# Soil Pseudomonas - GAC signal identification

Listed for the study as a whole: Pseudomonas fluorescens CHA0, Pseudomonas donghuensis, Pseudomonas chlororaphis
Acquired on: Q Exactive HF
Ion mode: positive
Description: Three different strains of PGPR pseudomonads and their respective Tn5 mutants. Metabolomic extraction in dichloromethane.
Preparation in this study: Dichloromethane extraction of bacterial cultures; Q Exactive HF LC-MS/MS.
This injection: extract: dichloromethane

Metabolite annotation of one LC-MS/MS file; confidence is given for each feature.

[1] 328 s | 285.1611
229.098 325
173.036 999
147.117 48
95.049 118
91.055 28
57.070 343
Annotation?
C15H26O3P+; most likely C15H25O3P as [M+H]+. No structure assigned. Class: Benzene and substituted derivatives.
Assigned peaks: 57.070 = C4H9+; 147.117 = C11H15+; 173.036 = C7H10O3P+; 229.098 = C11H18O3P+ loss of C4H8
Ranked candidates for C15H25O3P [M+H]+: 0.32 (2,4-ditert-butylphenoxy)-methylphosphinic acid, CC(C)(C)c1ccc(OP(C)(=O)O)c(C(C)(C)C)c1; 0.18 (2,4-ditert-butylphenyl) methyl hydrogen phosphite, COP(O)Oc1ccc(C(C)(C)C)cc1C(C)(C)C; 0.50 something else

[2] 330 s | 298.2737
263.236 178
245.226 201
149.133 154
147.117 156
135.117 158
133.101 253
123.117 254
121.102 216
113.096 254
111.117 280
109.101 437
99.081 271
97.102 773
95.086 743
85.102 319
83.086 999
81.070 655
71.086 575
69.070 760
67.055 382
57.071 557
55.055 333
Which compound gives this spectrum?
Composition C18H36NO2+; not identified further.
Assigned peaks: 55.055 = C4H7+; 57.071 = C4H9+; 67.055 = C5H7+; 69.070 = C5H9+; 71.086 = C5H11+; 81.070 = C6H9+; 83.086 = C6H11+; 85.102 = C6H13+; 95.086 = C7H11+; 97.102 = C7H13+; 99.081 = C6H11O+; 109.101 = C8H13+; 111.117 = C8H15+; 113.096 = C7H13O+; 121.102 = C9H13+; 123.117 = C9H15+; 133.101 = C10H13+; 135.117 = C10H15+; 147.117 = C11H15+; 149.133 = C11H17+; 263.236 = C18H31O+ loss of H2O + NH3

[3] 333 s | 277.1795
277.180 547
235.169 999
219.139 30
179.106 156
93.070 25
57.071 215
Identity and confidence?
Composition C17H25O3+; not identified further.
Assigned peaks: 57.071 = C4H9+; 179.106 = C11H15O2+ loss of C6H10O; 235.169 = C15H23O2+ loss of C2H2O; 277.180 = precursor

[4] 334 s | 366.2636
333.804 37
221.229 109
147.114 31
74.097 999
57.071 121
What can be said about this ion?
Composition C21H36NO4+; not identified further.
Assigned peaks: 57.071 = C4H9+; 74.097 = C4H12N+
Ranked candidates: 0.07 CCCN(C)C(=O)CCc1cc(OCC(C)C)c(O)c(OCC(C)C)c1 as [M+H]+; 0.05 CC(C)(C)OC(=O)C(O)c1c(C=O)cc(C(C)(C)C)cc1C(C)(C)C as [M+NH4]+; 0.88 something else

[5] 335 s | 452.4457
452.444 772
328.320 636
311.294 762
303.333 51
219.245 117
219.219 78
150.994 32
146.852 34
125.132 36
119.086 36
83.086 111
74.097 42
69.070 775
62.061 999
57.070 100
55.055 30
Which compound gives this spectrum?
Composition C29H58NO2+; not identified further. Class: Fatty Acyls.
Assigned peaks: 57.070 = C4H9+; 62.061 = C2H8NO+; 69.070 = C5H9+; 74.097 = C4H12N+; 83.086 = C6H11+; 311.294 = C20H39O2+; 328.320 = C20H42NO2+; 452.444 = precursor

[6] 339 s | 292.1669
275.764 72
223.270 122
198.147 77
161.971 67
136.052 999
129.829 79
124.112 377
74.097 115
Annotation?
Composition C15H27KNO2+; not identified further. Another ion of the same compound would help confirm this.
Assigned peaks: 74.097 = C4H12N+; 124.112 = C8H14N+; 136.052 = C6H11KN+

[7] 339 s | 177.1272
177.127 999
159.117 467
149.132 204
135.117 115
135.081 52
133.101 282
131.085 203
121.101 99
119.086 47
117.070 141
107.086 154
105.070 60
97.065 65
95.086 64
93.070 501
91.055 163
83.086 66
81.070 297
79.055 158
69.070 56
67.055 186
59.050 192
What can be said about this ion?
Composition C12H17O+; not identified further.
Assigned peaks: 59.050 = C3H7O+; 67.055 = C5H7+; 69.070 = C5H9+; 79.055 = C6H7+ loss of C6H10O; 81.070 = C6H9+ loss of C6H8O; 83.086 = C6H11+ loss of C6H6O; 91.055 = C7H7+ loss of C5H10O; 93.070 = C7H9+ loss of C5H8O; 95.086 = C7H11+ loss of C5H6O; 97.065 = C6H9O+ loss of C6H8; 105.070 = C8H9+ loss of C4H8O; 107.086 = C8H11+ loss of C4H6O; 117.070 = C9H9+ loss of C3H8O; 119.086 = C9H11+ loss of C3H6O; 121.101 = C9H13+ loss of C3H4O; 131.085 = C10H11+ loss of C2H6O; 133.101 = C10H13+ loss of C2H4O; 135.081 = C9H11O+ loss of C3H6; 135.117 = C10H15+ loss of C2H2O; 149.132 = C11H17+ loss of CO; 159.117 = C12H15+ loss of H2O; 177.127 = precursor

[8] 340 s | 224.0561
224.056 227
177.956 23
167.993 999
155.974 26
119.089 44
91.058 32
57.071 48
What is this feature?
C11H14NS2+; most likely C11H13NS2 as [M+H]+. No structure assigned. Class: Benzothiazoles.
Assigned peaks: 57.071 = C4H9+; 167.993 = C7H6NS2+ loss of C4H8; 224.056 = precursor
Ranked candidates for C11H13NS2 [M+H]+: 0.24 Butylcaptax, CCCCSc1nc2ccccc2s1; 0.07 2-tert-butylsulfanyl-1,3-benzothiazole, CC(C)(C)Sc1nc2ccccc2s1; 0.05 2-(2-methylpropylsulfanyl)-1,3-benzothiazole, CC(C)CSc1nc2ccccc2s1; 0.64 something else

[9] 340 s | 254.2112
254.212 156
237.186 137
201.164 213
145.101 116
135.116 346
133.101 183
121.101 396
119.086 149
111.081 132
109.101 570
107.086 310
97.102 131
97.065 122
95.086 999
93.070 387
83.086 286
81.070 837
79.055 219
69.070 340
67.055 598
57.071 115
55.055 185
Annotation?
Composition C15H28NO2+; not identified further.
Assigned peaks: 55.055 = C4H7+; 57.071 = C4H9+; 67.055 = C5H7+; 69.070 = C5H9+; 79.055 = C6H7+; 81.070 = C6H9+; 83.086 = C6H11+; 93.070 = C7H9+; 95.086 = C7H11+; 97.065 = C6H9O+; 97.102 = C7H13+; 107.086 = C8H11+; 109.101 = C8H13+; 111.081 = C7H11O+; 119.086 = C9H11+; 121.101 = C9H13+; 133.101 = C10H13+; 135.116 = C10H15+; 201.164 = C15H21+ loss of 2 H2O + NH3; 237.186 = C15H25O2+ loss of NH3; 254.212 = precursor

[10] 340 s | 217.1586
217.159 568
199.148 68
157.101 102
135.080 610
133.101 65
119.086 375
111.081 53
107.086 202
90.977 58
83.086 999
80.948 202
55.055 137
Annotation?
Composition C15H21O+; not identified further.
Assigned peaks: 55.055 = C4H7+; 83.086 = C6H11+; 107.086 = C8H11+; 111.081 = C7H11O+; 119.086 = C9H11+ loss of C6H10O; 133.101 = C10H13+ loss of C5H8O; 135.080 = C9H11O+ loss of C6H10; 157.101 = C12H13+ loss of C3H8O; 199.148 = C15H19+ loss of H2O; 217.159 = precursor

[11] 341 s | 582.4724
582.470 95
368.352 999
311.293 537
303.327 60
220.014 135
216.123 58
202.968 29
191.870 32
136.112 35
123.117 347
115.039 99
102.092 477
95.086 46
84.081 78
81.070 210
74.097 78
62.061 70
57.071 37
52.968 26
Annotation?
Composition C34H64NO6+; not identified further.
Assigned peaks: 62.061 = C2H8NO+; 74.097 = C4H12N+; 81.070 = C6H9+; 84.081 = C5H10N+; 95.086 = C7H11+; 102.092 = C5H12NO+; 115.039 = C5H7O3+; 123.117 = C9H15+; 216.123 = C10H18NO4+; 368.352 = C23H46NO2+; 582.470 = precursor

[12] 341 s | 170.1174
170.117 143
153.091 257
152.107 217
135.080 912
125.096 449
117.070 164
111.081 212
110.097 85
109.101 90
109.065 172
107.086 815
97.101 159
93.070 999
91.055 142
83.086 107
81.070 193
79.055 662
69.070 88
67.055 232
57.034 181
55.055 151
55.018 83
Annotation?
Composition C9H16NO2+; not identified further.
Assigned peaks: 55.018 = C3H3O+; 55.055 = C4H7+; 57.034 = C3H5O+; 67.055 = C5H7+; 69.070 = C5H9+; 79.055 = C6H7+ loss of C3H9NO2; 81.070 = C6H9+ loss of C3H7NO2; 83.086 = C6H11+ loss of C3H5NO2; 91.055 = C7H7+ loss of C2H9NO2; 93.070 = C7H9+ loss of C2H7NO2; 97.101 = C7H13+ loss of C2H3NO2; 107.086 = C8H11+ loss of CH5NO2; 109.065 = C7H9O+ loss of C2H7NO; 109.101 = C8H13+ loss of CH3NO2; 110.097 = C7H12N+ loss of C2H4O2; 111.081 = C7H11O+ loss of C2H5NO; 117.070 = C9H9+ loss of 2 H2O + NH3; 125.096 = C8H13O+ loss of CH3NO; 135.080 = C9H11O+ loss of H2O + NH3; 152.107 = C9H14NO+ loss of H2O; 153.091 = C9H13O2+ loss of NH3; 170.117 = precursor

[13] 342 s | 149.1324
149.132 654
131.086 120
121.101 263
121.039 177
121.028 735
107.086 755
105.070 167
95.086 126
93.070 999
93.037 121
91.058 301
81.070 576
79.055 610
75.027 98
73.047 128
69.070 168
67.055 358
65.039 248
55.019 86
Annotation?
Composition C11H17+; not identified further.
Assigned peaks: 65.039 = C5H5+ loss of C6H12; 67.055 = C5H7+ loss of C6H10; 69.070 = C5H9+ loss of C6H8; 79.055 = C6H7+ loss of C5H10; 81.070 = C6H9+ loss of C5H8; 93.070 = C7H9+ loss of C4H8; 95.086 = C7H11+ loss of C4H6; 105.070 = C8H9+ loss of C3H8; 107.086 = C8H11+ loss of C3H6; 121.101 = C9H13+ loss of C2H4; 149.132 = precursor

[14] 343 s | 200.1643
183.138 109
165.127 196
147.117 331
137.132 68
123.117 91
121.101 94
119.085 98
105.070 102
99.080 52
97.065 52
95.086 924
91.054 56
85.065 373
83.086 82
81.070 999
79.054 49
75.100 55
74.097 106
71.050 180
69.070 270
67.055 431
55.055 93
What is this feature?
Composition C11H22NO2+; not identified further.
Assigned peaks: 55.055 = C4H7+; 67.055 = C5H7+; 69.070 = C5H9+; 71.050 = C4H7O+; 74.097 = C4H12N+; 79.054 = C6H7+; 81.070 = C6H9+; 83.086 = C6H11+; 85.065 = C5H9O+; 91.054 = C7H7+; 95.086 = C7H11+; 97.065 = C6H9O+; 99.080 = C6H11O+; 105.070 = C8H9+ loss of C3H13NO2; 119.085 = C9H11+ loss of C2H11NO2; 121.101 = C9H13+ loss of C2H9NO2; 123.117 = C9H15+ loss of C2H7NO2; 137.132 = C10H17+ loss of CH5NO2; 147.117 = C11H15+ loss of 2 H2O + NH3; 165.127 = C11H17O+ loss of H2O + NH3; 183.138 = C11H19O2+ loss of NH3

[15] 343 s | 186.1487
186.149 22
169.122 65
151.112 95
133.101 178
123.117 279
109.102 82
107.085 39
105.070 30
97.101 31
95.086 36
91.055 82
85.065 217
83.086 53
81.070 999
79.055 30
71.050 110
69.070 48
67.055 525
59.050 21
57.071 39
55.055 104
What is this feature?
Composition C10H20NO2+; not identified further.
Assigned peaks: 55.055 = C4H7+; 67.055 = C5H7+; 69.070 = C5H9+; 71.050 = C4H7O+; 81.070 = C6H9+; 83.086 = C6H11+; 85.065 = C5H9O+; 91.055 = C7H7+ loss of C3H13NO2; 109.102 = C8H13+ loss of C2H7NO2; 123.117 = C9H15+ loss of CH5NO2; 133.101 = C10H13+ loss of 2 H2O + NH3; 151.112 = C10H15O+ loss of H2O + NH3; 169.122 = C10H17O2+ loss of NH3; 186.149 = precursor

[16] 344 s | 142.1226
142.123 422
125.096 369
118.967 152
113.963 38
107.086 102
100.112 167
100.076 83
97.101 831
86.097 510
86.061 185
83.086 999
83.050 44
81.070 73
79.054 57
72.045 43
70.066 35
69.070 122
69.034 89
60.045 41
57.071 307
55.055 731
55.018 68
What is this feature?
Composition C8H16NO+; not identified further.
Assigned peaks: 55.018 = C3H3O+ loss of C5H13N; 55.055 = C4H7+ loss of C4H9NO; 57.071 = C4H9+ loss of C4H7NO; 60.045 = C2H6NO+ loss of C6H10; 69.034 = C4H5O+ loss of C4H11N; 69.070 = C5H9+ loss of C3H7NO; 72.045 = C3H6NO+ loss of C5H10; 79.054 = C6H7+ loss of C2H9NO; 81.070 = C6H9+ loss of C2H7NO; 83.050 = C5H7O+ loss of C3H9N; 83.086 = C6H11+ loss of C2H5NO; 86.061 = C4H8NO+ loss of C4H8; 86.097 = C5H12N+ loss of C3H4O; 97.101 = C7H13+ loss of CH3NO; 100.076 = C5H10NO+ loss of C3H6; 100.112 = C6H14N+ loss of C2H2O; 107.086 = C8H11+ loss of H2O + NH3; 125.096 = C8H13O+ loss of NH3; 142.123 = precursor

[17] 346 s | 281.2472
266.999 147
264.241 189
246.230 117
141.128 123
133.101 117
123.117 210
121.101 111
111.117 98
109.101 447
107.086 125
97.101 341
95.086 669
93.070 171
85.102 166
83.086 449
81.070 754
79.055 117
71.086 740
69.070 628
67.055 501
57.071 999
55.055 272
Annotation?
Composition C18H33O2+; not identified further. Class: Fatty Acyls.
Assigned peaks: 55.055 = C4H7+; 57.071 = C4H9+; 67.055 = C5H7+; 69.070 = C5H9+; 71.086 = C5H11+; 79.055 = C6H7+; 81.070 = C6H9+; 83.086 = C6H11+; 85.102 = C6H13+; 93.070 = C7H9+; 95.086 = C7H11+; 97.101 = C7H13+; 107.086 = C8H11+; 109.101 = C8H13+; 111.117 = C8H15+; 121.101 = C9H13+; 123.117 = C9H15+; 133.101 = C10H13+; 141.128 = C9H17O+
Ranked candidates for C18H34O3 [M+H-H2O]+: 0.30 10-Oxooctadecanoic acid, CCCCCCCCC(=O)CCCCCCCCC(=O)O; 0.03 FA 18:1+1O, CCCCCCCCC1OC1CCCCCCCC(=O)O; 0.67 something else

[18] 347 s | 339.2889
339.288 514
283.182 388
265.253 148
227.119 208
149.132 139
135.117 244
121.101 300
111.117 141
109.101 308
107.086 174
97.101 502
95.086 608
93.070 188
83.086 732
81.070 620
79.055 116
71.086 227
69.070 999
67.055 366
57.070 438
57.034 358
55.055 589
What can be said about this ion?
Composition C21H39O3+; not identified further. Class: Glycerolipids.
Assigned peaks: 55.055 = C4H7+; 57.034 = C3H5O+; 57.070 = C4H9+; 67.055 = C5H7+; 69.070 = C5H9+; 71.086 = C5H11+; 79.055 = C6H7+; 81.070 = C6H9+; 83.086 = C6H11+; 93.070 = C7H9+; 95.086 = C7H11+; 97.101 = C7H13+; 107.086 = C8H11+; 109.101 = C8H13+; 111.117 = C8H15+; 121.101 = C9H13+; 135.117 = C10H15+; 149.132 = C11H17+; 265.253 = C18H33O+ loss of C3H6O2; 339.288 = precursor

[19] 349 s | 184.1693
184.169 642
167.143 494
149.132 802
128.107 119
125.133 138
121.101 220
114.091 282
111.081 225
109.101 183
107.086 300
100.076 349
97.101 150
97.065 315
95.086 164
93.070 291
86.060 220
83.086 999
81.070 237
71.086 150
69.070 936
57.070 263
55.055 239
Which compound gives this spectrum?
Composition C11H22NO+; not identified further.
Assigned peaks: 55.055 = C4H7+; 57.070 = C4H9+; 69.070 = C5H9+; 71.086 = C5H11+; 81.070 = C6H9+; 83.086 = C6H11+; 86.060 = C4H8NO+ loss of C7H14; 93.070 = C7H9+ loss of C4H13NO; 95.086 = C7H11+ loss of C4H11NO; 97.065 = C6H9O+ loss of C5H13N; 97.101 = C7H13+ loss of C4H9NO; 100.076 = C5H10NO+ loss of C6H12; 107.086 = C8H11+ loss of C3H11NO; 109.101 = C8H13+ loss of C3H9NO; 111.081 = C7H11O+ loss of C4H11N; 114.091 = C6H12NO+ loss of C5H10; 121.101 = C9H13+ loss of C2H9NO; 125.133 = C9H17+ loss of C2H5NO; 128.107 = C7H14NO+ loss of C4H8; 149.132 = C11H17+ loss of H2O + NH3; 167.143 = C11H19O+ loss of NH3; 184.169 = precursor

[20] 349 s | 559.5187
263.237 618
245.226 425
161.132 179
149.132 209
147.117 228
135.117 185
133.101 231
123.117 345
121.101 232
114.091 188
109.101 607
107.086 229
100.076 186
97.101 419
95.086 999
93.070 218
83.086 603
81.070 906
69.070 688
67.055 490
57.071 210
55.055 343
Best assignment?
Composition C36H67N2O2+; not identified further.
Assigned peaks: 55.055 = C4H7+; 57.071 = C4H9+; 67.055 = C5H7+; 69.070 = C5H9+; 81.070 = C6H9+; 83.086 = C6H11+; 93.070 = C7H9+; 95.086 = C7H11+; 97.101 = C7H13+; 100.076 = C5H10NO+; 107.086 = C8H11+; 109.101 = C8H13+; 114.091 = C6H12NO+; 121.101 = C9H13+; 123.117 = C9H15+; 133.101 = C10H13+; 135.117 = C10H15+; 147.117 = C11H15+; 149.132 = C11H17+; 161.132 = C12H17+; 245.226 = C18H29+; 263.237 = C18H31O+

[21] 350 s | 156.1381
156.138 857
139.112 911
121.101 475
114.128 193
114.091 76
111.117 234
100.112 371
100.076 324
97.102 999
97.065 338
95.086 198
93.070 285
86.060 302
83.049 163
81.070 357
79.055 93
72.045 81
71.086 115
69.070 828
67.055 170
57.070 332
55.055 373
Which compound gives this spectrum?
Composition C9H18NO+; not identified further.
Assigned peaks: 55.055 = C4H7+; 57.070 = C4H9+ loss of C5H9NO; 67.055 = C5H7+ loss of C4H11NO; 69.070 = C5H9+ loss of C4H9NO; 71.086 = C5H11+ loss of C4H7NO; 72.045 = C3H6NO+ loss of C6H12; 79.055 = C6H7+ loss of C3H11NO; 81.070 = C6H9+ loss of C3H9NO; 83.049 = C5H7O+ loss of C4H11N; 86.060 = C4H8NO+ loss of C5H10; 93.070 = C7H9+ loss of C2H9NO; 95.086 = C7H11+ loss of C2H7NO; 97.065 = C6H9O+ loss of C3H9N; 97.102 = C7H13+ loss of C2H5NO; 100.076 = C5H10NO+ loss of C4H8; 100.112 = C6H14N+ loss of C3H4O; 111.117 = C8H15+ loss of CH3NO; 114.091 = C6H12NO+ loss of C3H6; 114.128 = C7H16N+ loss of C2H2O; 121.101 = C9H13+ loss of H2O + NH3; 139.112 = C9H15O+ loss of NH3; 156.138 = precursor

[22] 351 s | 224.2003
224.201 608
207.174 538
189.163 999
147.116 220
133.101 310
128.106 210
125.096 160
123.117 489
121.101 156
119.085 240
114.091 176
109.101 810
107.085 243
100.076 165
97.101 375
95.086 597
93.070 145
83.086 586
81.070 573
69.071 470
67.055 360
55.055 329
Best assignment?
Composition C14H26NO+; not identified further.
Assigned peaks: 55.055 = C4H7+; 67.055 = C5H7+; 69.071 = C5H9+; 81.070 = C6H9+; 83.086 = C6H11+; 93.070 = C7H9+; 95.086 = C7H11+; 97.101 = C7H13+; 100.076 = C5H10NO+; 107.085 = C8H11+; 109.101 = C8H13+; 114.091 = C6H12NO+; 119.085 = C9H11+; 121.101 = C9H13+; 123.117 = C9H15+; 125.096 = C8H13O+ loss of C6H13N; 128.106 = C7H14NO+ loss of C7H12; 147.116 = C11H15+ loss of C3H11NO; 189.163 = C14H21+ loss of H2O + NH3; 207.174 = C14H23O+ loss of NH3; 224.201 = precursor

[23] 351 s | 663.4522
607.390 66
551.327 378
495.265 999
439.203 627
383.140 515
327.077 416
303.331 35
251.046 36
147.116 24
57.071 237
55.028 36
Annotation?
Unassigned.

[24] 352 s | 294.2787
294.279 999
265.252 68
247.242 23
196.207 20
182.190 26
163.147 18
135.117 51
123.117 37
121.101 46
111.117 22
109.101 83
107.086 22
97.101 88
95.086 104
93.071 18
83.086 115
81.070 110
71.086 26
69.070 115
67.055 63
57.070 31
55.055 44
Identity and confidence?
Composition C19H36NO+; not identified further.
Assigned peaks: 55.055 = C4H7+; 57.070 = C4H9+; 67.055 = C5H7+; 69.070 = C5H9+; 71.086 = C5H11+; 81.070 = C6H9+; 83.086 = C6H11+; 93.071 = C7H9+; 95.086 = C7H11+; 97.101 = C7H13+; 107.086 = C8H11+; 109.101 = C8H13+; 111.117 = C8H15+; 121.101 = C9H13+; 123.117 = C9H15+; 135.117 = C10H15+; 163.147 = C12H19+; 182.190 = C12H24N+; 247.242 = C18H31+ loss of CH5NO; 294.279 = precursor

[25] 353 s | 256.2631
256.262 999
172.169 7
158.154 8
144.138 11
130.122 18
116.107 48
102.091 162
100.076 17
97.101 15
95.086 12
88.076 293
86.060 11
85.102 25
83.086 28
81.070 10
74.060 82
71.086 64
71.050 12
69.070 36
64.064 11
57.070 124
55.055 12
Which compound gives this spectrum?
Composition C16H34NO+; not identified further. Class: Fatty Acyls.
Assigned peaks: 55.055 = C4H7+; 57.070 = C4H9+; 69.070 = C5H9+; 71.050 = C4H7O+; 71.086 = C5H11+; 74.060 = C3H8NO+; 83.086 = C6H11+; 85.102 = C6H13+; 88.076 = C4H10NO+; 95.086 = C7H11+; 97.101 = C7H13+; 100.076 = C5H10NO+; 102.091 = C5H12NO+; 116.107 = C6H14NO+; 130.122 = C7H16NO+; 256.262 = precursor
